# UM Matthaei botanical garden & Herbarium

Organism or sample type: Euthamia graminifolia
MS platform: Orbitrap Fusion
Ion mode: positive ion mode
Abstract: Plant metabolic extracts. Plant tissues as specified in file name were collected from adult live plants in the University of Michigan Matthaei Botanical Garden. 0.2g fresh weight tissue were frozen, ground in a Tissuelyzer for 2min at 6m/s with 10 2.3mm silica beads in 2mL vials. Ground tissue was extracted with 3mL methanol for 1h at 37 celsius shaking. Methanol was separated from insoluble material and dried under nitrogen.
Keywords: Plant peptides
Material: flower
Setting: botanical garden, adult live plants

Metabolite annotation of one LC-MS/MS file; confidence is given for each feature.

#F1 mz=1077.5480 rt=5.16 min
85.0290[0.28][C4H5O2+] 97.0289[0.28][C5H5O2+] 111.0446[0.17][C6H7O2+] 115.0393[0.33][C5H7O3+] 129.0547[0.31][C6H9O3+] 133.0497[0.13][C5H9O4+] 147.0650[0.16][C6H11O4+] 173.1322[0.14][C13H17+]
187.1484[0.31][C14H19+] 189.1639[0.09][C14H21+] 199.1486[0.13][C15H19+] 201.1637[0.14][C15H21+] 203.1433[0.41][C14H19O+] 225.0757[0.17][C11H13O5+] 243.0860[0.15][C11H15O6+] 261.0976[0.10][C11H17O7+]
279.1077[0.27][C11H19O8+] 405.3153[0.20][C29H41O+] 407.3323[0.11][C29H43O+] 421.3120[0.17][C29H41O2+] 423.3252[0.25][C29H43O2+] 425.3402[0.11] 433.3095[0.09][C30H41O2+] 439.3229[0.17][C29H43O3+]
441.3362[0.10][C29H45O3+] 451.3206[0.48][C30H43O3+] 469.3313[0.68][C30H45O4+] 487.3425[1.00][C30H47O5+]
Ion C52H85O23+, likely [M+H]+ of C52H84O23; structure open. Likely class: Prenol lipids.

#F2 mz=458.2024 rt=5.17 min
57.0343[0.08][C3H5O+] 61.0292[0.09][C2H5O2+] 69.0342[0.16][C4H5O+] 73.0291[0.65][C3H5O2+] 85.0290[0.76][C4H5O2+] 91.0183[0.10] 91.0395[0.06][C3H7O3+] 97.0289[0.62][C5H5O2+]
103.0394[0.07][C4H7O3+] 105.0703[0.06][C8H9+] 109.0288[0.07][C6H5O2+] 115.0393[0.51][C5H7O3+] 127.0392[0.43][C6H7O3+] 128.0623[0.06] 133.0497[0.64][C5H9O4+] 143.0856[0.07][C11H11+]
145.0496[0.82][C6H9O4+] 147.0805[1.00][C10H11O+] 150.0762[0.15][C5H12NO4+] 159.0807[0.06][C11H11O+] 161.0597[0.24][C10H9O2+] 163.0602[0.19][C6H11O5+] 187.0751[0.06][C12H11O2+] 189.0911[0.20][C12H13O2+]
223.0601[0.10][C11H11O5+] 231.1014[0.06][C14H15O3+] 241.0706[0.14][C11H13O6+] 259.0815[0.14][C11H15O7+]
Ion C21H32NO10+, likely [M+NH4]+ of C21H28O10; structure open.

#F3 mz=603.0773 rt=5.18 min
153.0184[0.07][C7H5O4+] 273.0394[0.54][C14H9O6+] 285.0396[0.04] 301.0343[0.31][C15H9O7+] 302.0421[0.56][C15H10O7+•] 303.0500[1.00][C15H11O7+] 313.0342[0.42][C16H9O7+] 405.0603[0.03]
433.0573[0.03] 557.0725[0.02] 585.0649[0.06][C30H17O13+] 603.0767[0.19][C30H19O14+ (precursor)]
The ion is C30H19O14+. Likely class: Flavonoids.

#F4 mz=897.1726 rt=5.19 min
73.0290[0.08][C3H5O2+] 85.0289[0.05][C4H5O2+] 97.0287[0.05][C5H5O2+] 115.0396[0.04][C5H7O3+] 127.0391[0.02] 133.0493[0.02] 145.0493[0.02] 153.0183[0.08][C7H5O4+]
273.0391[0.20][C14H9O6+] 285.0387[0.02] 301.0343[0.20][C15H9O7+] 302.0421[0.26][C15H10O7+•] 303.0500[0.81][C15H11O7+] 313.0342[0.30][C16H9O7+] 433.0577[0.03] 557.0737[0.02]
585.0676[0.13][C30H17O13+] 603.0772[1.00][C30H19O14+]
Ion C41H37O23+, likely [M+H]+ of C41H36O23; structure open. Likely class: Flavonoids.

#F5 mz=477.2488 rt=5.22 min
81.0705[0.03][C6H9+] 95.0860[0.03][C7H11+] 109.1015[0.04][C8H13+] 121.1016[0.02][C9H13+] 125.0598[0.03][C7H9O2+] 131.0856[0.09][C10H11+] 135.1171[0.03][C10H15+] 145.1013[0.17][C11H13+]
159.1170[0.06][C12H15+] 171.1169[0.04][C13H15+] 173.1326[0.03][C13H17+] 189.0911[0.03][C12H13O2+] 227.1795[0.03][C17H23+] 241.1951[0.05][C18H25+] 245.1900[0.02][C17H25O+] 251.1796[0.06][C19H23+]
259.2059[0.03][C18H27O+] 269.1899[0.10][C19H25O+] 273.1847[0.04][C18H25O2+] 287.0558[0.02] 287.2005[0.15][C19H27O2+] 291.1957[0.10][C18H27O3+] 297.1851[0.09][C20H25O2+] 315.1955[0.09][C20H27O3+]
333.2060[0.08][C20H29O4+] 351.2170[0.03][C20H31O5+] 459.2370[0.05][C26H35O7+] 477.2484[1.00][C26H37O8+ (precursor)]
Tentative composition C26H37O8+.

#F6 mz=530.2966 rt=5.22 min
85.0291[0.05][C4H5O2+] 95.0860[0.04][C7H11+] 109.1017[0.05][C8H13+] 125.0600[0.13][C7H9O2+] 131.0856[0.11][C10H11+] 145.0495[0.04] 145.1012[0.26][C11H13+] 149.1324[0.04]
159.1170[0.08][C12H15+] 173.1327[0.04][C13H17+] 180.0867[0.04][C6H14NO5+] 187.1481[0.04][C14H19+] 219.1378[0.06][C14H19O2+] 227.1793[0.06][C17H23+] 241.1951[0.10][C18H25+] 245.1900[0.05][C17H25O+]
251.1795[0.09][C19H23+] 255.1744[0.07][C18H23O+] 259.2058[0.05][C18H27O+] 269.1901[0.23][C19H25O+] 273.1852[0.13][C18H25O2+] 287.2006[0.41][C19H27O2+] 291.1955[0.75][C18H27O3+] 297.1850[0.19]
305.2111[0.13][C19H29O3+] 315.1955[0.21] 333.2061[1.00][C20H29O4+] 351.2166[0.41][C20H31O5+]
Ion C26H44NO10+, likely [M+NH4]+ of C26H40O10; structure open.

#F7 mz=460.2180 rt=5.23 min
55.0187[0.04][C3H3O+] 57.0344[0.06][C3H5O+] 61.0292[0.08][C2H5O2+] 69.0342[0.15][C4H5O+] 73.0291[0.52][C3H5O2+] 79.0549[0.05][C6H7+] 85.0290[0.59][C4H5O2+] 91.0394[0.04][C3H7O3+]
91.0549[0.04][C7H7+] 93.0340[0.08][C6H5O+] 93.0704[0.05][C7H9+] 97.0289[0.47][C5H5O2+] 103.0395[0.04][C4H7O3+] 105.0702[0.08][C8H9+] 115.0393[0.38][C5H7O3+] 127.0393[0.33][C6H7O3+]
133.0497[0.56][C5H9O4+] 145.0496[0.60][C6H9O4+] 145.0649[0.08][C10H9O+] 145.1013[0.04] 147.0808[0.04][C10H11O+] 149.0962[1.00][C10H13O+] 150.0765[0.11][C5H12NO4+] 163.0604[0.15][C6H11O5+]
191.1069[0.31][C12H15O2+] 223.0604[0.08][C11H11O5+] 241.0709[0.13][C11H13O6+] 259.0804[0.11]
Ion C21H34NO10+, likely [M+NH4]+ of C21H30O10; structure open. Likely class: Fatty Acyls.

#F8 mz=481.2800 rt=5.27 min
81.0705[0.16][C6H9+] 85.0290[0.18][C4H5O2+] 95.0861[0.27][C7H11+] 97.0289[0.15][C5H5O2+] 109.1016[0.21][C8H13+] 123.1171[0.13][C9H15+] 125.0599[0.72][C7H9O2+] 131.0857[0.14][C10H11+]
137.0600[0.16][C8H9O2+] 145.1013[0.19][C11H13+] 165.0912[0.13][C10H13O2+] 173.1328[0.19][C13H17+] 191.0341[0.16][C10H7O4+] 201.1276[0.15][C14H17O+] 219.1381[0.39][C14H19O2+] 249.1484[0.31][C15H21O3+]
255.2108[0.20][C19H27+] 263.1637[0.18][C16H23O3+] 273.0392[0.13] 283.2059[0.29][C20H27O+] 301.2164[1.00][C20H29O2+] 303.1949[0.16][C19H27O3+] 319.2272[0.46][C20H31O3+] 385.2373[0.12][C24H33O4+]
403.2484[0.28][C24H35O5+] 445.2588[0.42][C26H37O6+] 463.2696[0.30][C26H39O7+] 481.2804[0.55][C26H41O8+ (precursor)]
Tentative composition C26H41O8+. Another ion of the same compound would help confirm this.

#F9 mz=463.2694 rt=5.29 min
81.0705[0.09][C6H9+] 85.0290[0.08][C4H5O2+] 95.0496[0.19][C6H7O+] 95.0861[0.08][C7H11+] 145.1014[0.08][C11H13+] 147.1172[0.06][C11H15+] 149.1326[0.06][C11H17+] 159.1168[0.07][C12H15+]
163.0390[0.40][C9H7O3+] 173.1324[0.07][C13H17+] 187.0391[0.05][C11H7O3+] 191.0340[0.09][C10H7O4+] 207.0811[0.06][C15H11O+] 215.1069[0.10][C14H15O2+] 225.0914[0.14][C15H13O2+] 227.0705[0.08][C14H11O3+]
243.1017[0.61][C15H15O3+] 253.0860[0.21][C16H13O3+] 255.2099[0.11] 271.0965[0.44] 273.0395[0.24] 283.2056[0.13][C20H27O+] 287.0551[0.89] 289.1064[0.06][C16H17O5+]
301.0705[0.05] 301.2162[1.00][C20H29O2+] 319.2263[0.07][C20H31O3+] 445.2581[0.19][C26H37O6+]
The ion is C26H39O7+.

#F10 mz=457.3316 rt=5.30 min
95.0860[0.14][C7H11+] 119.0858[0.08][C9H11+] 121.1014[0.10][C9H13+] 147.1169[0.08][C11H15+] 149.1326[0.21][C11H17+] 161.1328[0.09][C12H17+] 163.0390[0.12][C9H7O3+] 163.1482[0.27][C12H19+]
175.1480[0.15][C13H19+] 177.1638[0.24][C13H21+] 187.1482[0.34][C14H19+] 189.1274[0.10][C13H17O+] 189.1638[0.35][C14H21+] 191.1431[0.15][C13H19O+] 191.1795[0.10][C14H23+] 201.1638[0.19][C15H21+]
203.1795[1.00][C15H23+] 205.1589[0.19][C14H21O+] 207.1380[0.13][C13H19O2+] 235.1693[0.10][C15H23O2+] 247.1692[0.11][C16H23O2+] 375.3049[0.08][C28H39+] 393.3152[0.31][C28H41O+] 411.3257[0.54][C28H43O2+]
413.1784[0.24] 421.3098[0.14][C29H41O2+] 439.3207[0.26][C29H43O3+] 457.3313[0.86][C29H45O4+ (precursor)]
Ion C29H45O4+, likely [M+H]+ of C29H44O4; structure open. Likely class: Prenol lipids.

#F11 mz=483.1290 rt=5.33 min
83.0499[0.04][C5H7O+] 147.0441[1.00][C9H7O2+] 163.0390[0.93][C9H7O3+] 229.0863[0.02] 303.0863[0.16][C16H15O6+] 319.0808[0.21][C16H15O7+] 351.1221[0.02] 368.1264[0.03]
383.1491[0.15][C22H23O6+] 483.1282[0.07][C25H23O10+ (precursor)]
The ion is C25H23O10+.

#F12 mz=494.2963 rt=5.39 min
57.9308[0.03] 73.0290[0.08][C3H5O2+] 78.0124[0.03] 81.0705[1.00][C6H9+] 85.0291[0.10][C4H5O2+] 95.0860[0.06][C7H11+] 97.0288[0.09][C5H5O2+] 115.0391[0.09][C5H7O3+]
127.0395[0.06][C6H7O3+] 133.0496[0.13][C5H9O4+] 137.1326[0.54][C10H17+] 145.0499[0.15][C6H9O4+] 163.0606[0.06][C6H11O5+] 182.1898[0.04] 186.9208[0.03] 223.0601[0.03]
259.0824[0.04] 266.7558[0.03] 463.0898[0.03] 494.2966[0.30][C23H44NO10+ (precursor)]
Ion C23H44NO10+, likely [M+NH4]+ of C23H40O10; structure open.

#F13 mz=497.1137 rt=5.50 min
69.0342[0.14][C4H5O+] 81.0341[0.14][C5H5O+] 85.0290[0.48][C4H5O2+] 87.0082[0.09][C3H3O3+] 97.0288[0.18][C5H5O2+] 99.0445[0.09][C5H7O2+] 103.0393[0.06][C4H7O3+] 105.0186[0.32][C3H5O4+]
109.0287[0.48][C6H5O2+] 111.0443[0.08][C6H7O2+] 127.0391[1.00][C6H7O3+] 145.0496[0.18][C6H9O4+] 147.0288[0.06][C5H7O5+] 151.0390[0.16][C8H7O3+] 159.0288[0.08][C6H7O5+] 165.0547[0.08][C9H9O3+]
169.0495[0.30][C8H9O4+] 187.0600[0.19][C8H11O5+] 189.0394[0.31][C7H9O6+] 193.0496[0.17][C10H9O4+] 213.0394[0.13][C9H9O6+] 231.0497[0.22][C9H11O7+] 235.0602[0.09][C12H11O5+] 253.0706[0.06][C12H13O6+]
255.0499[0.12][C11H11O7+] 273.0604[0.65][C11H13O8+] 315.0707[0.07][C13H15O9+] 339.0717[0.07][C15H15O9+]
Tentative composition C18H25O16+.

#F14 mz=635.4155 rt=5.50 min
71.0498[0.32][C4H7O+] 85.0290[0.64][C4H5O2+] 109.1014[0.15][C8H13+] 129.0548[0.29][C6H9O3+] 161.1324[0.14][C12H17+] 173.1326[0.18][C13H17+] 175.1483[0.18][C13H19+] 177.1639[0.22][C13H21+]
187.1481[0.44][C14H19+] 189.1638[0.29][C14H21+] 191.1796[0.21][C14H23+] 199.1483[0.15][C15H19+] 201.1636[0.71][C15H21+] 203.1792[0.22][C15H23+] 213.1640[0.16][C16H21+] 215.1792[0.17][C16H23+]
219.1743[0.47][C15H23O+] 235.1694[0.17][C15H23O2+] 247.1690[0.36][C16H23O2+] 261.1846[0.24][C17H25O2+] 327.2316[0.20][C22H31O2+] 389.3192[0.22] 407.3308[0.85][C29H43O+] 423.3264[0.21][C29H43O2+]
425.3414[0.21][C29H45O2+] 435.3255[0.86] 453.3365[1.00][C30H45O3+] 471.3470[0.78][C30H47O4+]
Ion C36H59O9+, likely [M+H]+ of C36H58O9; structure open. Likely class: Prenol lipids.
Chance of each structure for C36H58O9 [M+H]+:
  CC1OC(OC2C(O)CC3(C)C(CCC4(C)C3CC=C3C5CC(C)(C)CCC5(C(=O)O)CCC34C)C2(C)CO)C(O)C(O)C1O (in silico) 11%
  something else 89%

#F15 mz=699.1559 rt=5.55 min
163.0390[0.81][C9H7O3+] 317.0656[1.00][C16H13O7+] 345.0605[0.53][C17H13O8+] 346.0683[0.23][C17H14O8+•] 347.0773[0.03]
Ion C33H31O17+; neutral C33H30O17, RDBE 19; structure open.

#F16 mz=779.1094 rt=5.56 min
85.0290[0.06][C4H5O2+] 113.0237[0.03] 131.0340[0.02] 141.0184[0.02] 153.0183[0.17][C7H5O4+] 159.0287[0.02] 273.0394[0.39][C14H9O6+] 285.0396[0.05][C15H9O6+]
301.0343[0.25][C15H9O7+] 302.0421[0.31][C15H10O7+•] 303.0499[1.00][C15H11O7+] 313.0342[0.47][C16H9O7+] 405.0610[0.03] 433.0556[0.02] 557.0714[0.03] 585.0660[0.10][C30H17O13+]
603.0770[0.58][C30H19O14+]
Ion C36H27O20+, likely [M+H]+ of C36H26O20; structure open. Likely class: Flavonoids.

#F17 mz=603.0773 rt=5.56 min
153.0182[0.08][C7H5O4+] 163.0390[0.09][C9H7O3+] 273.0395[0.53][C14H9O6+] 285.0393[0.04] 301.0343[0.29][C15H9O7+] 302.0421[0.50][C15H10O7+•] 303.0500[1.00][C15H11O7+] 313.0343[0.47][C16H9O7+]
405.0624[0.03] 433.0550[0.03] 557.0707[0.02] 559.3074[0.03] 585.0673[0.06][C30H17O13+] 603.0775[0.19][C30H19O14+ (precursor)]
The ion is C30H19O14+. Likely class: Flavonoids. Possibly an in-source product of F16.

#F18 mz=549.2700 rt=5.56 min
69.0344[0.19][C4H5O+] 81.0342[0.21][C5H5O+] 81.0705[0.18][C6H9+] 85.0290[0.51][C4H5O2+] 95.0860[0.19][C7H11+] 99.0443[0.16][C5H7O2+] 105.0186[0.20][C3H5O4+] 107.0858[0.16][C8H11+]
109.0288[0.42][C6H5O2+] 109.1015[0.22][C8H13+] 125.0599[0.27][C7H9O2+] 127.0391[0.68][C6H7O3+] 131.0858[0.17][C10H11+] 137.0600[0.19][C8H9O2+] 145.0497[0.20][C6H9O4+] 145.1013[0.22][C11H13+]
147.1165[0.16][C11H15+] 159.0289[0.29][C6H7O5+] 159.1172[0.21][C12H15+] 173.1323[0.29][C13H17+] 219.1381[0.19][C14H19O2+] 255.2107[0.17][C19H27+] 283.2058[0.32][C20H27O+] 301.0714[0.23][C16H13O6+]
301.2164[1.00][C20H29O2+] 503.2634[0.24][C28H39O8+] 531.2595[0.23][C29H39O9+] 549.2713[0.48][C29H41O10+ (precursor)]
The ion is C29H41O10+.

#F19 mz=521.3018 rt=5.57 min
125.0601[0.02][C7H9O2+] 130.0654[0.04][C9H8N+] 131.0858[0.01][C10H11+] 132.0810[0.02][C9H10N+] 144.0809[0.03][C10H10N+] 146.0605[0.02][C9H8NO+] 159.0919[0.04][C10H11N2+] 163.0393[0.02][C9H7O3+]
173.1329[0.01][C13H17+] 188.0707[0.14][C11H10NO2+] 215.0817[0.03][C12H11N2O2+] 217.0977[0.01][C12H13N2O2+] 288.2323[0.01][C19H30NO+] 316.2267[0.02][C20H30NO2+] 330.2443[0.02][C21H32NO2+] 334.2375[0.06][C20H32NO3+]
344.2202[0.01] 346.2393[0.02][C21H32NO3+] 359.2202[0.01] 374.2334[0.04][C22H32NO4+] 392.2427[0.06][C22H34NO5+] 448.2843[0.02][C29H38NO3+] 457.2126[0.01] 458.2719[0.01]
475.2960[0.02][C30H39N2O3+] 503.2904[0.14][C31H39N2O4+] 504.2745[0.02][C31H38NO5+] 521.3027[1.00][C31H41N2O5+ (precursor)]
Ion C31H41N2O5+, likely [M+H]+ of C31H40N2O5; structure open.

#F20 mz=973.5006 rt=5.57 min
85.0289[0.05][C4H5O2+] 95.0860[0.03] 105.0186[0.08][C3H5O4+] 109.0288[0.04] 109.1016[0.03] 119.0858[0.02] 127.0391[0.11][C6H7O3+] 133.1014[0.02]
145.0497[0.04] 147.1168[0.14][C11H15+] 149.1326[0.05][C11H17+] 161.1324[0.03] 189.1638[0.02] 203.1794[1.00][C15H23+] 205.1951[0.03] 213.0393[0.03]
221.1900[0.12][C15H25O+] 231.0498[0.05][C9H11O7+] 239.2008[0.03] 249.0606[0.02] 273.0603[0.02] 433.2218[0.03] 451.2330[0.03] 461.0932[0.02]
The ion is C48H77O20+.

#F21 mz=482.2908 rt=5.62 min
81.0705[0.01] 95.0861[0.01] 105.0703[0.01][C8H9+] 109.1017[0.01][C8H13+] 120.0810[0.02][C8H10N+] 125.0600[0.02][C7H9O2+] 131.0859[0.01][C10H11+] 132.0809[0.04][C9H10N+]
134.0962[0.01] 145.1015[0.01] 166.0865[0.01][C9H12NO2+] 171.1169[0.01] 173.1329[0.01] 178.0864[0.05][C10H12NO2+] 192.1019[0.01] 218.1181[0.01]
227.1786[0.01] 244.1334[0.03][C15H18NO2+] 253.1946[0.01] 271.2051[0.01] 317.2110[0.01][C20H29O3+] 390.2787[0.01][C27H36NO+] 406.2740[0.01] 408.2906[0.02][C27H38NO2+]
418.2745[0.02][C28H36NO2+] 436.2847[0.10][C28H38NO3+] 464.2800[0.26][C29H38NO4+] 482.2905[1.00][C29H40NO5+ (precursor)]
The ion is best explained as C29H40NO5+.

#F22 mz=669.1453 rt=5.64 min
163.0391[1.00][C9H7O3+] 287.0552[0.58][C15H11O6+] 315.0500[0.43][C16H11O7+] 316.0580[0.23][C16H12O7+•] 347.0766[0.05][C17H15O8+] 477.0815[0.03]
Tentative composition C32H29O16+.
